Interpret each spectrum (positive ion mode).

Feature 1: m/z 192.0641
91.0530 | 1%; 118.0654 | 2%; 128.0495 | 7% C9H6N+ (CH2O2 + H2O lost); 132.0441 | 4% C8H6NO+ (C2H4O2 lost); 146.0592 | 100% C9H8NO+ (CH2O2 lost); 147.0612 | 8%; 174.0538 | 30% C10H8NO2+ (H2O lost); 192.0640 | 27%
-> Ion formula C10H10NO3+; adduct and structure open. Class: Indoles and derivatives. Retention 157 s.

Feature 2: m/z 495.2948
112.1111 | 2% C7H14N+; 129.1389 | 1% C7H17N2+; 146.0577 | 2%; 155.1178 | 4% C8H15N2O+; 169.1327 | 1% C9H17N2O+; 174.0494 | 1% C5H8N3O4+; 192.0638 | 3% C10H10NO3+; 211.0709 | 1% C9H11N2O4+; 213.0891 | 2% C14H13O2+; 214.0477 | 1% C12H8NO3+; 225.0897 | 10% C15H13O2+; 226.0928 | 2%; 253.0831 | 5%; 254.0906 | 1% C14H12N3O2+; 266.0330 | 1%; 269.1770 | 1%; 324.1542 | 1%; 350.1744 | 2% C22H24NO3+; 421.2067 | 4% C25H29N2O4+ (C3H10N2 lost); 452.2540 | 3% C26H34N3O4+ (C2H5N lost); 453.2520 | 2%; 466.2666 | 12% C27H36N3O4+ (CH3N lost); 467.2713 | 4%; 478.2696 | 4% C28H36N3O4+ (NH3 lost); 479.2692 | 1%; 493.1883 | 2%; 493.2671 | 1%; 495.2947 | 100% precursor
-> Ion C28H39N4O4+, likely [M+H]+ of C28H38N4O4; structure open. Retention 158 s.
Ranked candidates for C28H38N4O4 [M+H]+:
  0.08 O=C1CC2NCCCNCCCCN(CCCN1)C(=O)CCc1ccc(O)c(c1)Oc1ccc2cc1 (in silico)
  0.03 O=C1CC2NCCCNCCCCN(CCCN1)C(=O)C(Cc1ccc(O)cc1)c1cc2ccc1O (in silico)
  0.89 something else

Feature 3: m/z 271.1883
95.0853 | 7% C7H11+; 107.0863 | 7% C8H11+; 109.1007 | 5% C8H13+; 119.0857 | 10% C9H11+; 121.1028 | 5%; 123.1173 | 4% C9H15+; 133.0988 | 4%; 135.1164 | 9% C10H15+; 145.0998 | 4% C11H13+; 147.0440 | 11%; 147.1176 | 5% C11H15+; 150.0649 | 4%; 158.1044 | 5%; 163.1465 | 8% C12H19+; 173.1302 | 5% C13H17+ (C2H10O4 lost); 175.1473 | 10% C13H19+ (C2H8O4 lost); 176.1551 | 4%; 191.0684 | 11%; 192.0737 | 4%; 205.1579 | 4% C14H21O+ (CH6O3 lost); 217.1596 | 9% C15H21O+ (3 H2O lost); 223.1665 | 58% C14H23O2+ (CH4O2 lost); 224.1675 | 7%; 235.1677 | 100% C15H23O2+ (2 H2O lost); 236.1687 | 14%; 241.1791 | 7% C14H25O3+ (CH2O lost); 253.1789 | 29% C15H25O3+ (H2O lost); 254.1791 | 4%
-> Ion C15H27O4+, likely [M+H]+ of C15H26O4; structure open. Retention 167 s.

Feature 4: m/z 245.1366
95.0497 | 3%; 119.0830 | 5%; 121.1009 | 99% C9H13+; 122.1035 | 7%; 123.1056 | 3%; 129.1372 | 4%; 131.0827 | 5%; 135.1151 | 6% C10H15+; 145.1004 | 9% C11H13+; 147.0792 | 5% C10H11O+ (C2H10O4 lost); 147.1168 | 3%; 149.0956 | 13% C10H13O+ (C2H8O4 lost); 155.0653 | 3%; 155.1172 | 4%; 163.1115 | 54% C11H15O+ (CH6O4 lost); 164.1165 | 3%; 167.1048 | 8% C10H15O2+ (C2H6O3 lost); 181.1188 | 25%; 191.1068 | 48% C12H15O2+ (3 H2O lost); 192.1061 | 4%; 203.0489 | 3%; 209.1150 | 37% C12H17O3+ (2 H2O lost); 210.1206 | 3%; 226.1774 | 3%; 227.0917 | 4%; 227.1258 | 100% C12H19O4+ (H2O lost); 228.1239 | 8%; 229.1189 | 4%
-> Ion C12H21O5+, likely [M+H]+ of C12H20O5; structure open. Retention 170 s.

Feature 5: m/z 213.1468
79.0551 | 3%; 95.0871 | 4%; 107.0480 | 2%; 124.0771 | 2%; 125.0563 | 3%; 133.0998 | 10% C10H13+ (C2H8O3 lost); 135.1161 | 100% C10H15+ (C2H6O3 lost); 136.1163 | 4%; 137.1254 | 3%; 139.0720 | 6%; 149.1349 | 6%; 152.0631 | 2%; 153.0892 | 2%; 161.1113 | 2%; 166.1188 | 2%; 167.1622 | 2%; 171.0434 | 2%; 172.1313 | 3%; 176.1047 | 2%; 177.1253 | 13% C12H17O+ (2 H2O lost); 179.1306 | 3%; 191.1454 | 4%; 194.0404 | 2%; 194.1216 | 2%; 195.1364 | 58% C12H19O2+ (H2O lost); 196.1403 | 6%; 197.1329 | 2%; 213.1468 | 30% precursor
-> Ion C12H21O3+, likely [M+H]+ of C12H20O3; structure open. Retention 170 s.
Ranked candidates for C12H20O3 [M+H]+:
  0.49 cucurbic acid, CCC=CCC1C(O)CCC1CC(=O)O
  0.04 CCC=CCC1CCC(O)C1CC(=O)O
  0.03 CCCCCC12OC(=O)CC1CCC2O
  0.44 something else

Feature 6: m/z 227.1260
121.1008 | 84% C9H13+; 122.1071 | 11%; 133.1011 | 16% C10H13+ (C2H6O4 lost); 135.1154 | 7% C10H15+ (C2H4O4 lost); 137.1069 | 7%; 138.0594 | 7%; 149.0938 | 9% C10H13O+ (C2H6O3 lost); 151.1154 | 14%; 155.0756 | 7%; 158.0121 | 8%; 158.1084 | 7%; 162.0957 | 11%; 163.0444 | 7%; 163.1121 | 48% C11H15O+ (CH2O2 + H2O lost); 170.0747 | 10%; 177.0846 | 7%; 178.1448 | 8%; 181.1206 | 30% C11H17O2+ (CH2O2 lost); 182.1252 | 11%; 183.1319 | 6%; 191.1065 | 38% C12H15O2+ (2 H2O lost); 203.1259 | 7%; 205.0833 | 9%; 209.1159 | 50% C12H17O3+ (H2O lost); 210.1209 | 7%; 211.0968 | 7% C11H15O4+ (CH4 lost); 211.1235 | 10%; 227.1261 | 100% precursor
-> Ion formula C12H19O4+; adduct and structure open. Retention 171 s.

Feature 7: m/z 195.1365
79.0550 | 2%; 93.0707 | 4% C7H9+; 95.0498 | 4% C6H7O+; 95.0795 | 2%; 106.0742 | 3%; 107.0847 | 6% C8H11+ (C4H8O2 lost); 112.0295 | 3%; 113.0567 | 3%; 121.0613 | 2%; 125.0514 | 3%; 133.0975 | 5%; 135.0409 | 8%; 135.1169 | 100% C10H15+ (C2H4O2 lost); 136.1220 | 2%; 139.0748 | 6% C8H11O2+ (C4H8 lost); 141.0703 | 2%; 149.1325 | 8% C11H17+ (CH2O2 lost); 150.0939 | 2%; 152.0275 | 2%; 153.0904 | 7% C9H13O2+ (C3H6 lost); 153.1108 | 2%; 158.1126 | 2%; 159.1150 | 5% C12H15+ (2 H2O lost); 168.0672 | 2%; 176.1130 | 2%; 177.0897 | 2%; 177.1266 | 12% C12H17O+ (H2O lost); 195.1356 | 41% precursor
-> Ion formula C12H19O2+; adduct and structure open. Possibly an in-source product of scan 5. Retention 172 s.

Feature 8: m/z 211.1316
83.0902 | 4%; 93.0697 | 6% C7H9+; 106.0779 | 7%; 107.0752 | 6%; 109.0641 | 10% C7H9O+; 121.0641 | 5% C8H9O+ (C4H10O2 lost); 121.1006 | 5% C9H13+ (C3H6O3 lost); 133.1016 | 35% C10H13+ (C2H6O3 lost); 135.0761 | 6%; 135.1163 | 37% C10H15+ (C2H4O3 lost); 136.0789 | 4%; 147.1159 | 13% C11H15+ (CH2O2 + H2O lost); 151.1110 | 31% C10H15O+ (C2H4O2 lost); 155.0686 | 13% C8H11O3+ (C4H8 lost); 165.0921 | 5%; 165.1221 | 6%; 167.0750 | 4%; 175.1144 | 7%; 177.1299 | 19%; 183.7872 | 5%; 188.1122 | 4%; 190.1388 | 5%; 193.0862 | 4%; 193.1207 | 48% C12H17O2+ (H2O lost); 194.1235 | 5%; 195.1347 | 17%; 197.0146 | 7%; 211.1311 | 100% precursor
-> Ion formula C12H19O3+; adduct and structure open. Retention 174 s.

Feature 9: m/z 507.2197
200.1407 | 1%; 265.1028 | 100% C12H18NaO5+; 266.1052 | 13%; 267.1177 | 11%; 269.1329 | 2%; 505.2509 | 1%
-> Ion C24H36NaO10+, likely [2M+Na]+ of C12H18O5; structure open. Another ion of the same compound would help confirm this. Retention 174 s.

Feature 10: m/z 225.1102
93.0700 | 9% C7H9+; 116.0566 | 6%; 117.0707 | 8% C9H9+; 119.0844 | 50% C9H11+; 120.0898 | 8%; 121.0652 | 12% C8H9O+; 125.0590 | 8% C7H9O2+; 131.0837 | 7% C10H11+ (C2H6O4 lost); 133.0984 | 23%; 137.0956 | 38% C9H13O+ (C3H4O3 lost); 145.0996 | 9% C11H13+ (CH4O4 lost); 147.0795 | 7% C10H11O+ (C2H6O3 lost); 149.0569 | 6%; 161.0950 | 32% C11H13O+ (CH2O2 + H2O lost); 163.1111 | 7% C11H15O+ (CH2O3 lost); 165.0598 | 8%; 165.0895 | 96% C10H13O2+ (C2H4O2 lost); 166.0928 | 7%; 167.1028 | 12%; 179.1056 | 100% C11H15O2+ (CH2O2 lost); 180.1095 | 14%; 189.0895 | 21% C12H13O2+ (2 H2O lost); 191.1065 | 8%; 205.0129 | 6%; 207.0716 | 8%; 207.1000 | 19% C12H15O3+ (H2O lost); 209.1129 | 7%; 225.1091 | 19% precursor
-> Ion formula C12H17O4+; adduct and structure open. Retention 175 s.

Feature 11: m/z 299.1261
94.0613 | 8%; 123.0137 | 9%; 123.0449 | 11% C7H7O2+; 133.0638 | 41% C9H9O+; 137.0568 | 14%; 137.1311 | 9%; 145.0649 | 14% C10H9O+; 147.0827 | 8%; 161.0574 | 18% C10H9O2+; 177.0620 | 13%; 187.0734 | 11% C12H11O2+; 188.0472 | 8%; 205.0686 | 8%; 213.1702 | 9%; 219.1373 | 8%; 230.0936 | 9%; 234.1309 | 8%; 237.1284 | 8% C17H17O+ (CH2O3 lost); 237.1591 | 10%; 239.1031 | 20%; 253.1371 | 9%; 263.1053 | 37% C18H15O2+ (2 H2O lost); 264.1050 | 12%; 277.1718 | 8%; 281.1147 | 100% C18H17O3+ (H2O lost); 282.1177 | 23%; 297.1601 | 19%; 297.2225 | 12%
-> Ion formula C18H19O4+; adduct and structure open. Retention 206 s.

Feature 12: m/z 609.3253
133.0880 | 7%; 181.1001 | 8% C14H13+; 269.1280 | 7% C16H17N2O2+; 301.1494 | 9% C12H21N4O5+; 314.1656 | 8% C21H20N3+; 331.1670 | 12% C23H23O2+; 343.1615 | 13%; 344.1680 | 14% C16H26NO7+; 348.2060 | 9% C22H26N3O+; 358.1533 | 13% C22H20N3O2+; 359.1584 | 41% C19H23N2O5+; 360.1682 | 19% C22H22N3O2+; 465.2294 | 9% C22H33N4O7+; 466.2329 | 100%; 467.1902 | 8% C24H27N4O6+; 467.2362 | 55% C28H35O6+; 468.2509 | 36%; 469.2468 | 10% C30H33N2O3+; 482.2252 | 14% C26H32N3O6+; 483.2391 | 9%; 529.2463 | 7% C30H33N4O5+ (C3H12O2 lost); 589.2919 | 11%; 591.3160 | 47% C33H43N4O6+ (H2O lost); 592.3241 | 18%; 606.3527 | 7%; 607.2403 | 12%; 607.3074 | 32%; 609.3285 | 77% precursor
-> Ion C33H45N4O7+, likely [M+H]+ of C33H44N4O7; structure open. Retention 234 s.

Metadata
Organism or sample type: Mus musculus
Acquired on: maXis
Preparation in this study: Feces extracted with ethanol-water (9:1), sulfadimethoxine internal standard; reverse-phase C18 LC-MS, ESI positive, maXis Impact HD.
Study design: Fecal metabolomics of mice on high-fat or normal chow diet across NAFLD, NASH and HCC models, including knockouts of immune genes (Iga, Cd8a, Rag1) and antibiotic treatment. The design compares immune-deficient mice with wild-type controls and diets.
Sample metadata: strain: C57Bl/6; antibiotics: none; treatment: normal chow diet; extract: ethanol-water (9:1); time: 2 months; method: reverse phase C18, ESI positive, maXis Impact HD; material: feces
Project: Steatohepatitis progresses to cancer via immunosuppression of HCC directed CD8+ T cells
